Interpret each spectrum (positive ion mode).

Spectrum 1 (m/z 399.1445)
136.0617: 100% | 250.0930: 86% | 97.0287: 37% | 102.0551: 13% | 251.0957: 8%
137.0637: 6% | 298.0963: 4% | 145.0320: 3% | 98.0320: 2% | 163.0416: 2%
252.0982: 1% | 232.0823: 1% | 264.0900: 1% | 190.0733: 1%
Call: [M+H]+ of S-adenosyl-L-methionine (C15H22N6O5S); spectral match. C[S+](CCC(N)C(=O)[O-])CC1OC(n2cnc3c(N)ncnc32)C(O)C1O. Belongs to Nucleosides, nucleotides, and analogues / 5-deoxyribonucleosides. RT = 0.3 min.
Peaks:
- m/z 298.0963 C11H16N5O3S+ (loss of C4H7NO2)
- m/z 250.0930 C10H12N5O3+ (piece *CC1OC(n2cnc3c(N)ncnc32)C(O)C1O)
- m/z 136.0617 C5H6N5+ protonated adenine
- m/z 102.0551 C4H8NO2+
- m/z 97.0287 C5H5O2+

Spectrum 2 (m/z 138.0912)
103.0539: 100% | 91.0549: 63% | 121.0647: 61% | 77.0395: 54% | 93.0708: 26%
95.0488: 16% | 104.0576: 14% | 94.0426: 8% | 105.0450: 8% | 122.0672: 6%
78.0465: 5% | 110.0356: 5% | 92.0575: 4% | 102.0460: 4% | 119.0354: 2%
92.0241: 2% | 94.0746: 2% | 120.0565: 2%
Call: Tyramine, C8H11NO, [M+H]+, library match (level 2). SMILES NCCc1ccc(O)cc1. RT = 0.6 min.
Peaks:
- m/z 121.0647 C8H9O+ (loss of NH3)
- m/z 103.0539 C8H7+ (loss of H2O + NH3)
- m/z 95.0488 C6H7O+ (loss of C2H5N)
- m/z 93.0708 C7H9+ (loss of CH3NO)
- m/z 91.0549 C7H7+ benzyl/tropylium
- m/z 77.0395 C6H5+ phenyl

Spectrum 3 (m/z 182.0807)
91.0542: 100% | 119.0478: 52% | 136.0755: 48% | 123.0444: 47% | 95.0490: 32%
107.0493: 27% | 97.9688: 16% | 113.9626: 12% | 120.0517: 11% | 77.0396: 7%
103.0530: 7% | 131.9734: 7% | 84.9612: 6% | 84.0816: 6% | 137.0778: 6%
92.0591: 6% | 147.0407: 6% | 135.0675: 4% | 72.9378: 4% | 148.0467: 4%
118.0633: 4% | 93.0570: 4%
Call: Tyrosine, C9H11NO3, [M+H]+, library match (level 2). SMILES NC(Cc1ccc(O)cc1)C(=O)O. (Organic acids and derivatives > Carboxylic acids and derivatives). RT = 0.6 min.
Peaks:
- m/z 136.0755 C8H10NO+ tyrosine immonium
- m/z 123.0444 C7H7O2+ (loss of C2H5NO)
- m/z 107.0493 C7H7O+ hydroxybenzyl
- m/z 95.0490 C6H7O+ (piece *c1ccc(O)cc1)
- m/z 91.0542 C7H7+ benzyl/tropylium

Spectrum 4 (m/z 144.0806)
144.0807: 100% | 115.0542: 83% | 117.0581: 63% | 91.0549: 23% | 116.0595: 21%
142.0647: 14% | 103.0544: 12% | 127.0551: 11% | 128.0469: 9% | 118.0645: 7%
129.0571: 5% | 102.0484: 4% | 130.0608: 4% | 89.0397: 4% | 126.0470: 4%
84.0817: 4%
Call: The ion is C10H10N+. Estimated probability 1.00. RT = 3.0 min.
Peaks:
- m/z 144.0807 precursor
- m/z 127.0551 C10H7+ (loss of NH3)
- m/z 117.0581 C8H7N+•
- m/z 115.0542 C9H7+ (loss of CH3N)
- m/z 103.0544 C8H7+ (loss of C2H3N)
- m/z 91.0549 C7H7+ (loss of C3H3N)

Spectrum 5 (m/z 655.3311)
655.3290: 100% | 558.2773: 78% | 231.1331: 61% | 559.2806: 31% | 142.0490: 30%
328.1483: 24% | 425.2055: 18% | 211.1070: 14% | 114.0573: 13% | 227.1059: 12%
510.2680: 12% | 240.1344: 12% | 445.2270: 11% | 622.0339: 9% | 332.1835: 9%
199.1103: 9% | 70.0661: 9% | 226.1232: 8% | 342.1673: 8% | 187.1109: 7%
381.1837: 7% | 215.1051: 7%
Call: Likely formula C29H46N6O11 ([M+H]+, ion C29H47N6O11+). Class: Carboxylic acids and derivatives. Estimated probability 0.93. RT = 3.0 min.
Peaks:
- m/z 655.3290 precursor
- m/z 558.2773 C24H40N5O10+ (loss of C5H7NO)
- m/z 425.2055 C21H31NO8+•
- m/z 240.1344 C11H18N3O3+
- m/z 231.1331 C10H19N2O4+
- m/z 227.1059 C15H15O2+
- m/z 226.1232 C15H16NO+
- m/z 211.1070 C10H15N2O3+
- m/z 199.1103 C12H13N3+•
- m/z 187.1109 C13H15O+
- m/z 142.0490 C6H8NO3+
- m/z 70.0661 C4H8N+
Candidates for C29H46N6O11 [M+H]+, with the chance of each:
- CC(C)C(NC(=O)C1CC(O)CN1C(=O)C(NC(=O)C1CC(O)CN1C(=O)C1CC(O)CN1C(=O)C1CCCN1)C(C)O)C(=O)O (in silico) (16%)
- not listed (84%)

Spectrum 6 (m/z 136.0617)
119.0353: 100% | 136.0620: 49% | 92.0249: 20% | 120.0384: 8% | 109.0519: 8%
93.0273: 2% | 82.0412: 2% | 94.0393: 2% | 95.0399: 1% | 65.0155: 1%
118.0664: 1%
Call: Neutral formula C5H5N5 ([M+H]+); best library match Adenine, SMILES Nc1ncnc2[nH]cnc12. Compound class: Organoheterocyclic compounds > Imidazopyrimidines. RT = 3.1 min.
Peaks:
- m/z 136.0620 precursor
- m/z 119.0353 C5H3N4+ (loss of NH3)
- m/z 109.0519 C4H5N4+ (loss of HCN)
- m/z 94.0393 C4H4N3+ (loss of CH2N2)
- m/z 92.0249 C4H2N3+ (loss of CH4N2)

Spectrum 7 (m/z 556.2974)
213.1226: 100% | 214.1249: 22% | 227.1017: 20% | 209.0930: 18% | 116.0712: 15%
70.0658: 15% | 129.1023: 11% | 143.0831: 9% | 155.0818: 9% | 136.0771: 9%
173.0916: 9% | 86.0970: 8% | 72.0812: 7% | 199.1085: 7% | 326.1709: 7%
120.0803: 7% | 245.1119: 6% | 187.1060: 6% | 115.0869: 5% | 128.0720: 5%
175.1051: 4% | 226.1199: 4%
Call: Likely formula C25H41N5O9 ([M+H]+, ion C25H42N5O9+). Estimated probability 0.94. RT = 3.4 min.
Peaks:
- m/z 326.1709 C15H24N3O5+
- m/z 213.1226 C10H17N2O3+
- m/z 209.0930 C10H13N2O3+
- m/z 199.1085 C9H15N2O3+
- m/z 173.0916 C7H13N2O3+
- m/z 155.0818 C7H11N2O2+
- m/z 129.1023 C6H13N2O+
- m/z 120.0803 C8H10N+
- m/z 116.0712 C5H10NO2+
- m/z 115.0869 C5H11N2O+
- m/z 86.0970 C5H12N+
- m/z 72.0812 C4H10N+
- m/z 70.0658 C4H8N+
Candidates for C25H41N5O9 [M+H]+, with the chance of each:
- CC(=O)NC(C(=O)NC(C(=O)NC(C(=O)N1CCCC1C(=O)N1CCCC1C(=O)O)C(C)C)C(C)O)C(C)O (in silico) (21%)
- not listed (79%)

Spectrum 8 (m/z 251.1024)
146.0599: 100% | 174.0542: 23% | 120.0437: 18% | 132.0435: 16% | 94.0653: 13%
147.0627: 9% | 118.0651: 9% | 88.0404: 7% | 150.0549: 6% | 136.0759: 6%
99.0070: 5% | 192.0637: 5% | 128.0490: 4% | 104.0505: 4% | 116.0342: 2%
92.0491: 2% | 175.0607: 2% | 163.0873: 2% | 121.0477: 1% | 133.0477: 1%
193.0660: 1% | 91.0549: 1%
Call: C12H14N2O4, [M+H]+: CC(=O)NC(CC(=O)c1ccccc1N)C(=O)O or an isomer (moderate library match). RT = 3.6 min.
Peaks:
- m/z 174.0542 C10H8NO2+ (loss of C2H7NO2)
- m/z 163.0873 C9H11N2O+ (loss of C3H4O3)
- m/z 150.0549 C8H8NO2+ (loss of C4H7NO2)
- m/z 146.0599 C9H8NO+ (loss of C3H7NO3)
- m/z 136.0759 C8H10NO+ (loss of C4H5NO3)
- m/z 132.0435 C8H6NO+ (loss of C4H9NO3)
- m/z 120.0437 C7H6NO+ (loss of C5H9NO3)
- m/z 116.0342 C4H6NO3+ (loss of C8H9NO)
- m/z 104.0505 C7H6N+ (loss of C5H9NO4)
- m/z 99.0070 C4H3O3+ (loss of C8H12N2O)
- m/z 94.0653 C6H8N+ (loss of C6H7NO4)
- m/z 91.0549 C7H7+ (loss of C5H8N2O4)

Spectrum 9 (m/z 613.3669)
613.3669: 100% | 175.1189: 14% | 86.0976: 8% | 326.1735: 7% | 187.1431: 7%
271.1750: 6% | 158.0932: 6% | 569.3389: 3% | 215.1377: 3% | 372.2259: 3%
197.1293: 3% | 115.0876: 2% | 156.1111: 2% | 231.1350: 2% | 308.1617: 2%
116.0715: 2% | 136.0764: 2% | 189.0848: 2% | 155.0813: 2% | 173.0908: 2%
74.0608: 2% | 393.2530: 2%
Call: Likely formula C27H48N8O8 ([M+H]+, ion C27H49N8O8+). Class: Polypeptides. Estimated probability 0.93. RT = 3.7 min.
Peaks:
- m/z 613.3669 precursor
- m/z 569.3389 C25H45N8O7+ (loss of C2H4O)
- m/z 326.1735 C16H20N7O+
- m/z 271.1750 C10H21N7O2+•
- m/z 197.1293 C10H17N2O2+
- m/z 175.1189 C6H15N4O2+
- m/z 158.0932 C6H12N3O2+
- m/z 155.0813 C7H11N2O2+
- m/z 136.0764 C8H10NO+
- m/z 116.0715 C5H10NO2+
- m/z 115.0876 C5H11N2O+
- m/z 74.0608 C3H8NO+

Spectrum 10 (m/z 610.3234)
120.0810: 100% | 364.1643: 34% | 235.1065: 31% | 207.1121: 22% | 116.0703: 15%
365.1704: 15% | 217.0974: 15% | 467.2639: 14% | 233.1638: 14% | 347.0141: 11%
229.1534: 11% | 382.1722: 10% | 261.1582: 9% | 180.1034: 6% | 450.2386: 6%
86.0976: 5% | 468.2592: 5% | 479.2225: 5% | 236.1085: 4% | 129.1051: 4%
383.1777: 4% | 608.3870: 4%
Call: Likely formula C32H43N5O7 ([M+H]+, ion C32H44N5O7+). Class: Polypeptides. Estimated probability 0.98. RT = 4.5 min.
Peaks:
- m/z 468.2592 C25H34N5O4+ (loss of C7H10O3)
- m/z 467.2639 C26H35N4O4+ (loss of C6H9NO3)
- m/z 450.2386 C26H32N3O4+ (loss of C6H12N2O3)
- m/z 382.1722 C16H24N5O6+
- m/z 364.1643 C21H22N3O3+
- m/z 235.1065 C10H13N5O2+•
- m/z 233.1638 C12H19N5+•
- m/z 217.0974 C12H13N2O2+
- m/z 207.1121 C11H15N2O2+
- m/z 120.0810 C8H10N+
- m/z 116.0703 C5H10NO2+
Candidates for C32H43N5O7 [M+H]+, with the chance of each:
- CC(C)CC(NC(=O)C(Cc1ccccc1)NC(=O)C(CO)NC(=O)C(N)Cc1ccccc1)C(=O)N1CCCC1C(=O)O (in silico) (14%)
- CCC(C)C(NC(=O)C(Cc1ccccc1)NC(=O)C(CO)NC(=O)C(N)Cc1ccccc1)C(=O)N1CCCC1C(=O)O (in silico) (10%)
- not listed (76%)

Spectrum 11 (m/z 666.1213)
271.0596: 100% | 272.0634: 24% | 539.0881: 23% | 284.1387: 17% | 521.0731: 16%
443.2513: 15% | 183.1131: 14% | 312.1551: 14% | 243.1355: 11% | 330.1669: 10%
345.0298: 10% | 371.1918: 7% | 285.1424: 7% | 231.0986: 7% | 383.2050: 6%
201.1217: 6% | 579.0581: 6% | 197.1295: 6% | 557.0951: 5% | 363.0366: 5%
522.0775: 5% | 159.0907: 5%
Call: Not annotated. RT = 4.9 min

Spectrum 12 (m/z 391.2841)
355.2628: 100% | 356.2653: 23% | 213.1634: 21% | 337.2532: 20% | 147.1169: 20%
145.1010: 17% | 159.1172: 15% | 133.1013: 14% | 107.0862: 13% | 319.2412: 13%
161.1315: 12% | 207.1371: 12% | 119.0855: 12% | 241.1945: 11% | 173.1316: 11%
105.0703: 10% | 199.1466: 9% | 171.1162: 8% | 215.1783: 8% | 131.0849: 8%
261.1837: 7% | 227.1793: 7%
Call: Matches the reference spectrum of cholic acid. Formula C24H40O5, ion [M+H-H2O]+, structure CC(CCC(=O)O)C1CCC2C3C(O)CC4CC(O)CCC4(C)C3CC(O)C12C. Alternative with the same formula: 3a,4b,7a-trihydroxy-5b-cholanoic acid (CC(CCC(=O)O)C1CCC2C3C(O)CC4C(O)C(O)CCC4(C)C3CCC12C). Belongs to Steroids and steroid derivatives. RT = 5.0 min.
Peaks:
- m/z 355.2628 C24H35O2+ (loss of 2 H2O)
- m/z 337.2532 C24H33O+ (loss of 3 H2O)
- m/z 319.2412 C24H31+ (loss of H8O4)
- m/z 241.1945 C18H25+ (loss of C6H14O4)
- m/z 227.1793 C17H23+ (loss of C7H16O4)
- m/z 213.1634 C16H21+ (loss of C8H18O4)
- m/z 207.1371 C13H19O2+ (loss of C11H20O2)
- m/z 173.1316 C13H17+
- m/z 171.1162 C13H15+
- m/z 159.1172 C12H15+
- m/z 147.1169 C11H15+
- m/z 145.1010 C11H13+
- m/z 133.1013 C10H13+
- m/z 131.0849 C10H11+
- m/z 119.0855 C9H11+
- m/z 107.0862 C8H11+
- m/z 105.0703 C8H9+

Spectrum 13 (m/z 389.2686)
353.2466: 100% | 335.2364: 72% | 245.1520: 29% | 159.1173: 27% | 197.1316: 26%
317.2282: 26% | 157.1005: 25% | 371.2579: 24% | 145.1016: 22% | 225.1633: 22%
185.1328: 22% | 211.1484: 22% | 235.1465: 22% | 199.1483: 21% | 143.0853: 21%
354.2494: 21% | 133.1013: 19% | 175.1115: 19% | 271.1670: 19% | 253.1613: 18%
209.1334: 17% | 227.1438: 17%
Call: The ion is C24H37O4+. Estimated probability 1.00. RT = 5.3 min.
Peaks:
- m/z 371.2579 C24H35O3+ (loss of H2O)
- m/z 353.2466 C24H33O2+ (loss of 2 H2O)
- m/z 335.2364 C24H31O+ (loss of 3 H2O)
- m/z 227.1438 C16H19O+ (loss of C8H18O3)
- m/z 225.1633 C17H21+ (loss of C7H16O4)
- m/z 211.1484 C16H19+ (loss of C8H18O4)
- m/z 209.1334 C16H17+ (loss of C8H20O4)
- m/z 199.1483 C15H19+ (loss of C9H18O4)
- m/z 197.1316 C15H17+ (loss of C9H20O4)
- m/z 185.1328 C14H17+
- m/z 175.1115 C12H15O+
- m/z 159.1173 C12H15+
- m/z 157.1005 C12H13+
- m/z 145.1016 C11H13+
- m/z 143.0853 C11H11+
- m/z 133.1013 C10H13+

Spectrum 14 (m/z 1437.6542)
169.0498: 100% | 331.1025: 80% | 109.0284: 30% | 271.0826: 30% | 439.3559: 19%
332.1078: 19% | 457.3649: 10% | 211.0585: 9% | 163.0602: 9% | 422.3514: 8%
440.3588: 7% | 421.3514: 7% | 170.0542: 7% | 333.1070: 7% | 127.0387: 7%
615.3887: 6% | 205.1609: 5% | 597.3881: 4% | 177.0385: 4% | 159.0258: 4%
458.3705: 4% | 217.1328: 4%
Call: [M+H]+, C67H104O33, CC(=O)OCC1OC(OC2C(O)COC(OC3C(O)C(C)(C)CC4C5=CCC6C7(C)CCC(OC8OC(C(=O)O)C(O)C(O)C8OC8OC(CO)C(O)C(O)C8OC8OC(CO)C(O)C(O)C8O)C(C)(CO)C7CCC6(C)C5(C)CCC43C)C2O)C(OC(C)=O)C(OC(C)=O)C1OC(C)=O, soyasaponin Ab [level 2] Regioisomers cannot be ruled out by MS2. RT = 5.3 min

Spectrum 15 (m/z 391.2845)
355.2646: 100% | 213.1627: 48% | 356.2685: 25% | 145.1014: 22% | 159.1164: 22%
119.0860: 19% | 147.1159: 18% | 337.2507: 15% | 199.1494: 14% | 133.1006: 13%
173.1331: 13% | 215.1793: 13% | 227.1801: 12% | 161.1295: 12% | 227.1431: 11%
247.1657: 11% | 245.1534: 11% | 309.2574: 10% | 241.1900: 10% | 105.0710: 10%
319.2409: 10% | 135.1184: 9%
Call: C24H40O5, seen as [M+H-H2O]+. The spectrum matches cholic acid, CC(CCC(=O)O)C1CCC2C3C(O)CC4CC(O)CCC4(C)C3CC(O)C12C (MSI level 2). Could also be 1beta,3alpha,7alpha-Trihydroxy-5beta-cholan-24-oic Acid (CC(CCC(=O)O)C1CCC2C3C(O)CC4CC(O)CC(O)C4(C)C3CCC12C). Class: Steroids and steroid derivatives. RT = 5.6 min.
Peaks:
- m/z 355.2646 C24H35O2+ (loss of 2 H2O)
- m/z 319.2409 C24H31+ (loss of H8O4)
- m/z 309.2574 C23H33+ (loss of CH6O4)
- m/z 245.1534 C16H21O2+ (loss of C8H18O2)
- m/z 227.1801 C17H23+ (loss of C7H16O4)
- m/z 215.1793 C16H23+ (loss of C8H16O4)
- m/z 173.1331 C13H17+
- m/z 159.1164 C12H15+
- m/z 145.1014 C11H13+
- m/z 133.1006 C10H13+
- m/z 119.0860 C9H11+

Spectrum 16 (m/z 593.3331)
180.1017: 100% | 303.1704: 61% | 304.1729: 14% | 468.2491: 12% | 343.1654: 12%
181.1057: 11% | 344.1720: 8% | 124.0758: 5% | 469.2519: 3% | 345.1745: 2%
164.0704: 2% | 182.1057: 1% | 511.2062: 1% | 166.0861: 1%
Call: Likely formula C33H44N4O6 ([M+H]+, ion C33H45N4O6+). Class: Tetrapyrroles and derivatives. Estimated probability 0.99. RT = 5.7 min.
Peaks:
- m/z 468.2491 C26H34N3O5+ (loss of C7H11NO)
- m/z 343.1654 C19H23N2O4+
- m/z 303.1704 C17H23N2O3+
- m/z 180.1017 C10H14NO2+
- m/z 124.0758 C7H10NO+
Candidates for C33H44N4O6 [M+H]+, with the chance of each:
- Urobilinogen, CCC1=C(C)C(Cc2[nH]c(Cc3[nH]c(CC4NC(=O)C(C)=C4CC)c(C)c3CCC(=O)O)c(CCC(=O)O)c2C)NC1=O (47%)
- CCC1=C(C)C(Cc2[nH]c(Cc3[nH]c(CC4NC(=O)C(CC)=C4C)c(C)c3CCC(=O)O)c(CCC(=O)O)c2C)NC1=O (14%)
- not listed (39%)

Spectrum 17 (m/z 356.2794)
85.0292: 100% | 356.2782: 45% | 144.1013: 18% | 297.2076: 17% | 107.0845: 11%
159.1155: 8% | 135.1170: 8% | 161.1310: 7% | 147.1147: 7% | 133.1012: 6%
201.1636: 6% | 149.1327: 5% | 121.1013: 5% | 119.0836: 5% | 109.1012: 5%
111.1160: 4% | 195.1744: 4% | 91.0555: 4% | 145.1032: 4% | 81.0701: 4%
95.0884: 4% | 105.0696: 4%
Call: Level 3: CAR 13:1 | C20H37NO4 | [M+H]+. RT = 5.8 min.
Peaks:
- m/z 356.2782 precursor
- m/z 195.1744 C13H23O+ (loss of C7H15NO3)
- m/z 149.1327 C11H17+
- m/z 144.1013 C7H14NO2+
- m/z 135.1170 C10H15+
- m/z 133.1012 C10H13+
- m/z 121.1013 C9H13+
- m/z 111.1160 C8H15+
- m/z 109.1012 C8H13+
- m/z 85.0292 C4H5O2+

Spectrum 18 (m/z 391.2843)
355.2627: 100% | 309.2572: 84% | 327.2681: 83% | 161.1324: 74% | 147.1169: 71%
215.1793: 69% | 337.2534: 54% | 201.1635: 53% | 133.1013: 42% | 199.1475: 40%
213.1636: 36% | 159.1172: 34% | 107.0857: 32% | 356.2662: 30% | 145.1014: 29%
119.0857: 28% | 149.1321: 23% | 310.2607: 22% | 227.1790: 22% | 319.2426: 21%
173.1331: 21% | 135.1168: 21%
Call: Neutral formula C24H38O4 ([M+H]+); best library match 12-Ketolithocholic acid, SMILES CC(CCC(=O)O)C1CCC2C3CCC4CC(O)CCC4(C)C3CC(=O)C12C. Class: Lipids and lipid-like molecules > Steroids and steroid derivatives. RT = 5.9 min.
Peaks:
- m/z 355.2627 C24H35O2+ (loss of 2 H2O)
- m/z 337.2534 C24H33O+ (loss of 3 H2O)
- m/z 327.2681 C23H35O+ (loss of CH2O2 + H2O)
- m/z 319.2426 C24H31+ (loss of H8O4)
- m/z 309.2572 C23H33+ (loss of CH6O4)
- m/z 227.1790 C17H23+ (loss of C7H16O4)
- m/z 215.1793 C16H23+ (loss of C8H16O4)
- m/z 213.1636 C16H21+ (loss of C8H18O4)
- m/z 201.1635 C15H21+ (loss of C9H18O4)
- m/z 199.1475 C15H19+ (loss of C9H20O4)
- m/z 173.1331 C13H17+
- m/z 161.1324 C12H17+
- m/z 159.1172 C12H15+
- m/z 149.1321 C11H17+
- m/z 147.1169 C11H15+
- m/z 145.1014 C11H13+
- m/z 135.1168 C10H15+
- m/z 133.1013 C10H13+
- m/z 119.0857 C9H11+
- m/z 107.0857 C8H11+

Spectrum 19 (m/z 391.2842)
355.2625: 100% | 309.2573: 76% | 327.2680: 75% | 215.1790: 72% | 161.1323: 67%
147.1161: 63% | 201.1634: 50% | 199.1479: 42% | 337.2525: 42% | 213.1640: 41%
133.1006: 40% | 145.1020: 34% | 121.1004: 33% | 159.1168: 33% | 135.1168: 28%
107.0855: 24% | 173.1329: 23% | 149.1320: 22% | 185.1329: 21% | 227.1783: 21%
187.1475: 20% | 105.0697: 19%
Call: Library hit: 12-Ketolithocholic acid; C24H38O4; [M+H]+; C(=O)(O)CCC(C)C1CCC2C3CCC4CC(O)CCC4(C)C3CC(=O)C12C. RT = 5.9 min.
Peaks:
- m/z 355.2625 C24H35O2+ (loss of 2 H2O)
- m/z 337.2525 C24H33O+ (loss of 3 H2O)
- m/z 327.2680 C23H35O+ (loss of CH2O2 + H2O)
- m/z 309.2573 C23H33+ (loss of CH6O4)
- m/z 215.1790 C16H23+ (loss of C8H16O4)
- m/z 213.1640 C16H21+ (loss of C8H18O4)
- m/z 201.1634 C15H21+ (loss of C9H18O4)
- m/z 199.1479 C15H19+ (loss of C9H20O4)
- m/z 187.1475 C14H19+
- m/z 185.1329 C14H17+
- m/z 173.1329 C13H17+
- m/z 161.1323 C12H17+
- m/z 159.1168 C12H15+
- m/z 149.1320 C11H17+
- m/z 147.1161 C11H15+
- m/z 145.1020 C11H13+
- m/z 135.1168 C10H15+
- m/z 133.1006 C10H13+
- m/z 121.1004 C9H13+
- m/z 107.0855 C8H11+
- m/z 105.0697 C8H9+

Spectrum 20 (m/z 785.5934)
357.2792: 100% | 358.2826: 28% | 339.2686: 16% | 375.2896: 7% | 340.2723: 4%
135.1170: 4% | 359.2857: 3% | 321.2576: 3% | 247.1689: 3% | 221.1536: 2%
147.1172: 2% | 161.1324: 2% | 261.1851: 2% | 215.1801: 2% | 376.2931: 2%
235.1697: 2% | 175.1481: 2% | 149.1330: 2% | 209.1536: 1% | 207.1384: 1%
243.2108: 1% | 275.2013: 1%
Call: The ion is C48H81O8+. Class: Steroids and steroid derivatives. Estimated probability 1.00. RT = 6.0 min.
Peaks:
- m/z 375.2896 C24H39O3+
- m/z 357.2792 C24H37O2+
- m/z 339.2686 C24H35O+
Candidates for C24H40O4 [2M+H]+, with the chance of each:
- Deoxycholic acid, CC(CCC(=O)O)C1CCC2C3CCC4CC(O)CCC4(C)C3CC(O)C12C (30%)
- ChenoDeoxyCholic acid, CC(CCC(=O)O)C1CCC2C3C(O)CC4CC(O)CCC4(C)C3CCC12C (13%)
- Hyodeoxycholic acid, CC(CCC(=O)O)C1CCC2C3CC(O)C4CC(O)CCC4(C)C3CCC12C (5%)
- CC(CCC(=O)O)C1CCC2C3CCC4CC(O)CCC4(C)C3C(O)CC12C (4%)
- 1beta,3alpha-Dihydroxy-5beta-cholan-24-oic Acid, CC(CCC(=O)O)C1CCC2C3CCC4CC(O)CC(O)C4(C)C3CCC12C (3%)
- not listed (45%)

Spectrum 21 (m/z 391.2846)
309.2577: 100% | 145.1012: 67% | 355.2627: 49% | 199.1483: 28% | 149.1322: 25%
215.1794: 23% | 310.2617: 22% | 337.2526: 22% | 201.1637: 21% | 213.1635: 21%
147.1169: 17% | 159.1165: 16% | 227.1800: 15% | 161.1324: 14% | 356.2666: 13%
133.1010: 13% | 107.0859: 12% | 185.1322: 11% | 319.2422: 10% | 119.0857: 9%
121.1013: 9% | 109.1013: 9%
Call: Neutral formula C24H38O4 ([M+H]+); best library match 12-Ketolithocholic acid, SMILES CC(CCC(=O)O)C1CCC2C3CCC4CC(O)CCC4(C)C3CC(=O)C12C. RT = 6.1 min.
Peaks:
- m/z 355.2627 C24H35O2+ (loss of 2 H2O)
- m/z 337.2526 C24H33O+ (loss of 3 H2O)
- m/z 319.2422 C24H31+ (loss of H8O4)
- m/z 309.2577 C23H33+ (loss of CH6O4)
- m/z 227.1800 C17H23+ (loss of C7H16O4)
- m/z 215.1794 C16H23+ (loss of C8H16O4)
- m/z 213.1635 C16H21+ (loss of C8H18O4)
- m/z 201.1637 C15H21+ (loss of C9H18O4)
- m/z 199.1483 C15H19+ (loss of C9H20O4)
- m/z 185.1322 C14H17+
- m/z 161.1324 C12H17+
- m/z 159.1165 C12H15+
- m/z 149.1322 C11H17+
- m/z 147.1169 C11H15+
- m/z 145.1012 C11H13+
- m/z 133.1010 C10H13+
- m/z 121.1013 C9H13+
- m/z 119.0857 C9H11+
- m/z 109.1013 C8H13+
- m/z 107.0859 C8H11+

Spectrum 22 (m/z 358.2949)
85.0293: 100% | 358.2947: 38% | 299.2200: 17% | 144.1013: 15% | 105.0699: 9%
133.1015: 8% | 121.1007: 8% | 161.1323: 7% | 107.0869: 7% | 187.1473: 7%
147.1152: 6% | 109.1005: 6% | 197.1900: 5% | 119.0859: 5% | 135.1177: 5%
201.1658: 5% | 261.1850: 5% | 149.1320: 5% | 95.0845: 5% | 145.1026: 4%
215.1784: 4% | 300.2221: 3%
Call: Lipid: CAR 13:0 (C20H39NO4, [M+H]+). RT = 6.1 min.
Peaks:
- m/z 358.2947 precursor
- m/z 197.1900 C13H25O+ (loss of C7H15NO3)
- m/z 187.1473 C14H19+ (loss of C6H21NO4)
- m/z 161.1323 C12H17+ (loss of C8H23NO4)
- m/z 149.1320 C11H17+
- m/z 144.1013 C7H14NO2+
- m/z 135.1177 C10H15+
- m/z 133.1015 C10H13+
- m/z 121.1007 C9H13+
- m/z 119.0859 C9H11+
- m/z 109.1005 C8H13+
- m/z 105.0699 C8H9+
- m/z 85.0293 C4H5O2+

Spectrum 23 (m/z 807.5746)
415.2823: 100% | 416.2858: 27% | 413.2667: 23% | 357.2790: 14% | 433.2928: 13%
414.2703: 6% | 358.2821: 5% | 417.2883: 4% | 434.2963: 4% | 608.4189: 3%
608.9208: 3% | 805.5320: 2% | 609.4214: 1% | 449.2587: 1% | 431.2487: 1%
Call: The ion is C48H80NaO8+. Estimated probability 1.00. RT = 6.4 min.
Peaks:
- m/z 433.2928 C24H42NaO5+
- m/z 415.2823 C24H40NaO4+
- m/z 413.2667 C24H38NaO4+
- m/z 357.2790 C24H37O2+

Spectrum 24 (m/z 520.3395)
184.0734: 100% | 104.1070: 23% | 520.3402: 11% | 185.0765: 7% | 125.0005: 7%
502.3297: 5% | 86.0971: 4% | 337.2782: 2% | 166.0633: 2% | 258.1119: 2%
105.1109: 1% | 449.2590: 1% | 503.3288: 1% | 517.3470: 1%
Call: Fragments are those of a lysophosphatidylcholine. Mass fits LPC 18:2, C26H50NO7P, as [M+H]+. RT = 6.6 min.
Peaks:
- m/z 520.3402 precursor
- m/z 502.3297 C26H49NO6P+ (loss of H2O)
- m/z 184.0734 C5H15NO4P+
- m/z 125.0005 C2H6O4P+
- m/z 104.1070 C5H14NO+
- m/z 86.0971 C5H12N+

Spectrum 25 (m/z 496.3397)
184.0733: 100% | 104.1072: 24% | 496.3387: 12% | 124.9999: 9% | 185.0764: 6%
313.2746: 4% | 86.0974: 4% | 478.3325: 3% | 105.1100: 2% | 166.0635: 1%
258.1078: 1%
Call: Fragments are those of a lysophosphatidylcholine. Mass fits LPC 16:0, C24H50NO7P, as [M+H]+. RT = 6.8 min.
Peaks:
- m/z 496.3387 precursor
- m/z 313.2746 C19H37O3+ (loss of C5H14NO4P)
- m/z 184.0733 C5H15NO4P+
- m/z 124.9999 C2H6O4P+
- m/z 104.1072 C5H14NO+

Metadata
Organism: Acinonyx jubatus
Instrument: maXis
Material: feces
Health: unhealthy
Method: C18 positive ESI maXis
Treatment: original diet (Special Beef)
Study: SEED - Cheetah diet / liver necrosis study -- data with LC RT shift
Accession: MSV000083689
